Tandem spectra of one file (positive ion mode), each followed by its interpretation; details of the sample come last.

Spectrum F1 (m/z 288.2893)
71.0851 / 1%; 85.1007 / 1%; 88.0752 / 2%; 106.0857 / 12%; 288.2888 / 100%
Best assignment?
Fragments: 85.1007 C6H13+, 71.0851 C5H11+. Composition C17H38NO2+; not identified further. (p = 1.00). Retention time: 442 s.

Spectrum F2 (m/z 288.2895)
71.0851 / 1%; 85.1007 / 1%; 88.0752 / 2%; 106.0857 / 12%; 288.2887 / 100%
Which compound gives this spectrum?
Peaks explained: 85.1007 C6H13+, 71.0851 C5H11+. Composition C17H38NO2+; not identified further. (p = 1.00). Retention time: 444 s.

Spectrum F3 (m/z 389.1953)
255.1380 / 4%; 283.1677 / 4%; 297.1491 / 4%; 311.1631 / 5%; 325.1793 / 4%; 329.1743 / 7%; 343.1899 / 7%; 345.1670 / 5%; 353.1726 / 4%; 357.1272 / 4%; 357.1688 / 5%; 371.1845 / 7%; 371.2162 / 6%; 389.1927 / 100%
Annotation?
Peaks explained: 371.1845 C22H27O5+, 343.1899 C21H27O4+, 329.1743 C20H25O4+. Composition C22H29O6+; not identified further. (p = 1.00). Retention time: 453 s.

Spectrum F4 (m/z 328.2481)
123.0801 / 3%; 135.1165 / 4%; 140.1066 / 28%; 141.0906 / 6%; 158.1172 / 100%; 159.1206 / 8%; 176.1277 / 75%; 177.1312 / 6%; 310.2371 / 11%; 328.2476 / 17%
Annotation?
Neutral losses: H2O (water) to 310.2371. C18H33NO4, [M+H]+, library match (level 2). SMILES CC(C)CC1NC(=O)CCCCCCCC(C)OC(=O)CC1O. Retention time: 470 s.

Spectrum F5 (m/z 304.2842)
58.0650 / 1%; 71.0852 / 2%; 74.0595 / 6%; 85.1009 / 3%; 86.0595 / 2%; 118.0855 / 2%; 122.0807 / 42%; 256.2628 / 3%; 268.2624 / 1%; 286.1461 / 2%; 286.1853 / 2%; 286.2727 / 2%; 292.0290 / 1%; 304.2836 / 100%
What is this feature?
Assigned ions: 256.2628 C16H34NO+, 122.0807 C4H12NO3+, 85.1009 C6H13+, 74.0595 C3H8NO+. Composition C17H38NO3+; not identified further. (p = 0.91). Retention time: 474 s.

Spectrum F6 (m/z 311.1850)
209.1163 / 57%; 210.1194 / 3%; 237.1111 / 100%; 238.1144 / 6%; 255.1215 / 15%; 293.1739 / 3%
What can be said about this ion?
Main product ions: 255.1215 C13H19O5+, 237.1111 C13H17O4+, 209.1163 C12H17O3+. Best ion formula, uncertain: C17H27O5+. (p = 0.83). Retention time: 483 s.

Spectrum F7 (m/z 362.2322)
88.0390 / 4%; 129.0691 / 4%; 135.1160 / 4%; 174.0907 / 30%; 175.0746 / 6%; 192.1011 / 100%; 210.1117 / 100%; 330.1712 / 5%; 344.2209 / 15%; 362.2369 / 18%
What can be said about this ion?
Fragments: 210.1117 C11H16NO3+, 192.1011 C11H14NO2+, 174.0907 C11H12NO+. Likely formula C21H31NO4 ([M+H]+, ion C21H32NO4+). (p = 0.72). Retention time: 488 s.

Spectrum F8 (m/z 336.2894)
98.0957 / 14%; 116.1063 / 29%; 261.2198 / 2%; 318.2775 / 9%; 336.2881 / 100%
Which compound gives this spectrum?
Assigned ions: 318.2775 C21H36NO+, 261.2198 C18H29O+, 116.1063 C6H14NO+, 98.0957 C6H12N+. Likely formula C21H37NO2 ([M+H]+, ion C21H38NO2+). (p = 0.97). Retention time: 497 s.

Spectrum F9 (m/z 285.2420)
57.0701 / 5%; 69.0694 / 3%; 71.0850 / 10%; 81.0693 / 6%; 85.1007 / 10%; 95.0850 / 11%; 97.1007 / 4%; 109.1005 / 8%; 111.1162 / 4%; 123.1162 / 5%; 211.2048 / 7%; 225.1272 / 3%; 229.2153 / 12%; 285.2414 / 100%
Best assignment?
Peaks explained: 229.2153 C14H29O2+, 211.2048 C14H27O+, 109.1005 C8H13+, 95.0850 C7H11+, 85.1007 C6H13+, 71.0850 C5H11+. Composition C17H33O3+; not identified further. (p = 1.00). Retention time: 513 s.

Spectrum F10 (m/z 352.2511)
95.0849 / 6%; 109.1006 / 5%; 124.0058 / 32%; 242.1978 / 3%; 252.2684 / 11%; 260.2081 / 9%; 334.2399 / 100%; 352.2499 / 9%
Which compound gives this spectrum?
Assigned ions: 334.2399 C17H36NO3S+, 124.0058 C2H6NO3S+. Likely formula C17H37NO4S ([M+H]+, ion C17H38NO4S+). Class: Organic sulfonic acids and derivatives. (p = 0.96). Retention time: 525 s.
Chance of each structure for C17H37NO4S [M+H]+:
Capnine, CC(C)CCCCCCCCCCCC(O)C(N)CS(=O)(=O)O (0.09)
CCCCCCCCCCCCCCC(O)C(N)CS(=O)(=O)O (in silico) (0.03)
other (0.88)

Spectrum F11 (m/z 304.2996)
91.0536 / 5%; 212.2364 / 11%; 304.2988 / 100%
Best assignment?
Main product ions: 212.2364 C14H30N+, 91.0536 C7H7+. Benzododecinium, CCCCCCCCCCCC[N+](C)(C)Cc1ccccc1 or a close isomer (C21H38N, [M]+). Class: Benzene and substituted derivatives. (p = 0.97). Retention time: 528 s.
Chance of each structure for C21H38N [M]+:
Benzododecinium, CCCCCCCCCCCC[N+](C)(C)Cc1ccccc1 (0.97)
other (0.03)

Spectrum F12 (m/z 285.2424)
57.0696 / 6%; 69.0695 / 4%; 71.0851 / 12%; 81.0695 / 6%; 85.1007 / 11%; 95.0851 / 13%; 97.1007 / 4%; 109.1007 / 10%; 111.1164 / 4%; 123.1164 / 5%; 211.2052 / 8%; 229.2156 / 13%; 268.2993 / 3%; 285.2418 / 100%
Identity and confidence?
Assigned ions: 229.2156 C14H29O2+, 211.2052 C14H27O+, 109.1007 C8H13+, 95.0851 C7H11+, 85.1007 C6H13+, 71.0851 C5H11+. Composition C17H33O3+; not identified further. (p = 1.00). Retention time: 538 s.

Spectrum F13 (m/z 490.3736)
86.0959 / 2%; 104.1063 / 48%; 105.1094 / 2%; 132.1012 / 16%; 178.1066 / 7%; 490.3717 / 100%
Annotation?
Peaks explained: 178.1066 C7H16NO4+, 132.1012 C6H14NO2+, 104.1063 C5H14NO+. Composition C26H52NO7+; not identified further. (p = 0.99). Retention time: 544 s.

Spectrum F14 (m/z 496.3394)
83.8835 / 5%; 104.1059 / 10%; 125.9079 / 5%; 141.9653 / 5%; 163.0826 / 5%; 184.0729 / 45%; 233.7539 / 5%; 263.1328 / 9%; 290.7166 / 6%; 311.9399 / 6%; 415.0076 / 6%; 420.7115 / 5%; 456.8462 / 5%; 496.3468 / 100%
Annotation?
Peaks explained: 184.0729 C5H15NO4P+, 104.1059 C5H14NO+. Fragments are those of a lysophosphatidylcholine. Mass fits LPC 16:0, C24H50NO7P, as [M+H]+. Retention time: 557 s.

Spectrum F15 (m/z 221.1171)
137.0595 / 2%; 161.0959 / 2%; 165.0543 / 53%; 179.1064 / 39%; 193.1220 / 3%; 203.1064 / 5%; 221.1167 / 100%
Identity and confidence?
Assigned ions: 203.1064 C13H15O2+, 179.1064 C11H15O2+, 165.0543 C9H9O3+. Composition C13H17O3+; not identified further. (p = 1.00). Retention time: 565 s.

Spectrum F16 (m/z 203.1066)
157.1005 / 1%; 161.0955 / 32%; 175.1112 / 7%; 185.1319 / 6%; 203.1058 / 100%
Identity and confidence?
Assigned ions: 175.1112 C12H15O+, 161.0955 C11H13O+. Composition C13H15O2+; not identified further. (p = 1.00). Retention time: 568 s.

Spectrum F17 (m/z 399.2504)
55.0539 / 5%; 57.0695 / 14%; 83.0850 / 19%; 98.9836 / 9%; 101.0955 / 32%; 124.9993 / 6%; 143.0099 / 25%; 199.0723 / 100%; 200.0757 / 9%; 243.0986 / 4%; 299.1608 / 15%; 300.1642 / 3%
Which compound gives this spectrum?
Assigned ions: 199.0723 C6H16O5P+, 143.0099 C2H8O5P+, 101.0955 C6H13O+. C18H39O7P, seen as [M+H]+. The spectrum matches Tri(butoxyethyl)phosphate, CCCCOCCOP(=O)(OCCOCCCC)OCCOCCCC (MSI level 2). Class: Organic acids and derivatives > Organic phosphoric acids and derivatives. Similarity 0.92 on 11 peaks. Retention time: 574 s.

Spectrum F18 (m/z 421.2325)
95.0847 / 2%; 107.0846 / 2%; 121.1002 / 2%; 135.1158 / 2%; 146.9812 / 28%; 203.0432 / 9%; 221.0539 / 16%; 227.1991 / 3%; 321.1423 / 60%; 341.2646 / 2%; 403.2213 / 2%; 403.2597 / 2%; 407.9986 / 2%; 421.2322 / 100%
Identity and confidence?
Fragment formulas: 321.1423 C12H27NaO6P+, 227.1991 C14H27O2+, 221.0539 C6H15NaO5P+, 203.0432 C6H13NaO4P+, 146.9812 C2H5NaO4P+, 121.1002 C9H13+. Likely formula C18H39O7P ([M+Na]+, ion C18H39NaO7P+). Class: Organic phosphoric acids and derivatives. (p = 0.95). Retention time: 576 s.
Chance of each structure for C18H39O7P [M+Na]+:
Tri(butoxyethyl)phosphate, CCCCOCCOP(=O)(OCCOCCCC)OCCOCCCC (0.16)
other (0.84)

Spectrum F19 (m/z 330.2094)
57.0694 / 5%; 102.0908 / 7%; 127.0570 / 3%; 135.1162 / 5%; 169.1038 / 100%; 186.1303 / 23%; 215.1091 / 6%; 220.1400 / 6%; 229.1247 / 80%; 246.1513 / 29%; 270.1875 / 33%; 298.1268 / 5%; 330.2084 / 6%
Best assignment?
Fragments: 270.1875 C15H28NOS+, 246.1513 C12H24NO2S+, 229.1247 C12H21O2S+, 169.1038 C10H17S+. Likely formula C17H31NO3S ([M+H]+, ion C17H32NO3S+). Class: Carboxylic acids and derivatives. (p = 0.92). Retention time: 579 s.

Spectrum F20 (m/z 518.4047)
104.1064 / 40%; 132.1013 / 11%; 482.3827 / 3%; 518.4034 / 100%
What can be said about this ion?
Fragments: 482.3827 C28H52NO5+, 132.1013 C6H14NO2+, 104.1064 C5H14NO+. Composition C28H56NO7+; not identified further. (p = 0.98). Retention time: 580 s.

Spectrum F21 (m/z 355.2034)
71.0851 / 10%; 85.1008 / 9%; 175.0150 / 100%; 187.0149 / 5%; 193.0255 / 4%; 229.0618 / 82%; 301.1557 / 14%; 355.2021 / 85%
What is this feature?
Main product ions: 301.1557 C15H26O4P+, 229.0618 C10H14O4P+, 175.0150 C6H8O4P+, 71.0851 C5H11+. Likely formula C19H31O4P ([M+H]+, ion C19H32O4P+). Class: Organic phosphoric acids and derivatives. (p = 0.91). Retention time: 598 s.

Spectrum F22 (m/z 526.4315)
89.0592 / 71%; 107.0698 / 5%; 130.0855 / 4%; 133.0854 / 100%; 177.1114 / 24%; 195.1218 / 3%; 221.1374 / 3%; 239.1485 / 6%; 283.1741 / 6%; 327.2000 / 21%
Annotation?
Assigned ions: 327.2000 C14H31O8+, 283.1741 C12H27O7+, 239.1485 C10H23O6+, 107.0698 C4H11O3+. Likely formula C27H56O8 ([M+NH4]+, ion C27H60NO8+). Class: Organooxygen compounds. (p = 0.99). Retention time: 622 s.
Chance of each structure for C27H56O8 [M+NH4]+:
CCCCCCCCCCCCCOCCOCCOCCOCCOCCOCCOCCO (0.19)
CCCCCCCCCCCC(C)OCCOCCOCCOCCOCCOCCOCCO (in silico) (0.10)
other (0.71)

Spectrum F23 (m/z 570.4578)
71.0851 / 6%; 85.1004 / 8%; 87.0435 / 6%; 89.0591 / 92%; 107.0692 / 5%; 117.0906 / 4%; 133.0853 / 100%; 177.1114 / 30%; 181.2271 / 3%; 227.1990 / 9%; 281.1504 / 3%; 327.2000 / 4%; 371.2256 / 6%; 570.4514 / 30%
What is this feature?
Fragment formulas: 371.2256 C16H35O9+, 227.1990 C14H27O2+, 177.1114 C8H17O4+, 133.0853 C6H13O3+, 89.0591 C4H9O2+, 85.1004 C6H13+. Likely formula C29H60O9 ([M+NH4]+, ion C29H64NO9+). Class: Organooxygen compounds. (p = 0.92). Retention time: 625 s.
Chance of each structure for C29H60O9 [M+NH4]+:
CCCCCCCCCCCC(C)OCCOCCOCCOCCOCCOCCOCCOCCO (0.26)
CCCCCCCCCCCCCOCCOCCOCCOCCOCCOCCOCCOCCO (0.14)
CCCCCCCCCCC(CC)OCCOCCOCCOCCOCCOCCOCCOCCO (in silico) (0.04)
CCCCCCC(CCCCCC)OCCOCCOCCOCCOCCOCCOCCOCCO (in silico) (0.03)
other (0.53)

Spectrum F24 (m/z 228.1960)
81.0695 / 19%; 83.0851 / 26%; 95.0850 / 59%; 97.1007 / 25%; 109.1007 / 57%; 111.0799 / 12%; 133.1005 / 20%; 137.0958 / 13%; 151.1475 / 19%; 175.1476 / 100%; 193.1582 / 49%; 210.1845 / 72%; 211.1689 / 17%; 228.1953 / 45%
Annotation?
Peaks explained: 210.1845 C13H24NO+, 175.1476 C13H19+, 95.0850 C7H11+. Composition C13H26NO2+; not identified further. Class: Fatty Acyls. (p = 1.00). Retention time: 644 s.

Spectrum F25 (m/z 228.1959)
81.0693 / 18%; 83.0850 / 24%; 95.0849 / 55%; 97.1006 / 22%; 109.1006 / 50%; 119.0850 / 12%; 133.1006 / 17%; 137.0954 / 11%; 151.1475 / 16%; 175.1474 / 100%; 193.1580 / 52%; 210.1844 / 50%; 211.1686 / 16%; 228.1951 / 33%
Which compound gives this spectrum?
Assigned ions: 193.1580 C13H21O+, 175.1474 C13H19+, 109.1006 C8H13+, 95.0849 C7H11+. Composition C13H26NO2+; not identified further. Class: Fatty Acyls. (p = 1.00). Retention time: 647 s.

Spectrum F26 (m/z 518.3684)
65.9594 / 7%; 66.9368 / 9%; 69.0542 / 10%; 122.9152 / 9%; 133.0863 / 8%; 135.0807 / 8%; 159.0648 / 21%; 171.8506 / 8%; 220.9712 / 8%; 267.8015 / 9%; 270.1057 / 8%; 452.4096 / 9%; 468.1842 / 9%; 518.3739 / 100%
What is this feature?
Unknown. Retention time: 651 s.

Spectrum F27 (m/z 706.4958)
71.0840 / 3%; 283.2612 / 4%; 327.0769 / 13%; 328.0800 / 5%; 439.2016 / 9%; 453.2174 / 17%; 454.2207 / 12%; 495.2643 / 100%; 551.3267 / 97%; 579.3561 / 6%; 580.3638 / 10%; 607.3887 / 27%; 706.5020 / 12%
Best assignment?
No annotation. Retention time: 665 s.

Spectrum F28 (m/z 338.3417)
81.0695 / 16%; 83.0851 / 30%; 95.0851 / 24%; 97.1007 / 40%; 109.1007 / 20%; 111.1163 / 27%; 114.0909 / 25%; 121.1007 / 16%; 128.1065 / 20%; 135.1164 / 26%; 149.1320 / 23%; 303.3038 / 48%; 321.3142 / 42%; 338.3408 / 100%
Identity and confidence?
Lipid FA 22:1 amide (C22H43NO, [M+H]+), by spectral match. Class: fatty acid amide. Retention time: 691 s.

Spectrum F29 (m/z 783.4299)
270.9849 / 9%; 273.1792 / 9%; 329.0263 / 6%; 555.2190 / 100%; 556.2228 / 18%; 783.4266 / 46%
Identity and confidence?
Not annotated. Retention time: 728 s.

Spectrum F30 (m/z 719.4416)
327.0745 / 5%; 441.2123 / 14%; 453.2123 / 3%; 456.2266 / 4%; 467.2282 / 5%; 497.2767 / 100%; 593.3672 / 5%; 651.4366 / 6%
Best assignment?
Not annotated. Retention time: 743 s.

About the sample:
Source given for the study: environmental samples
Mass spectrometer: LTQ Orbitrap Elite
Sample: material: seawater or river water; latitude and longitude as deposited: 32.63 N, 117.14 W; extract: PPL solid-phase extraction; setting: surf zone; method: LC-MS/MS positive mode, LTQ Orbitrap Elite
Dataset: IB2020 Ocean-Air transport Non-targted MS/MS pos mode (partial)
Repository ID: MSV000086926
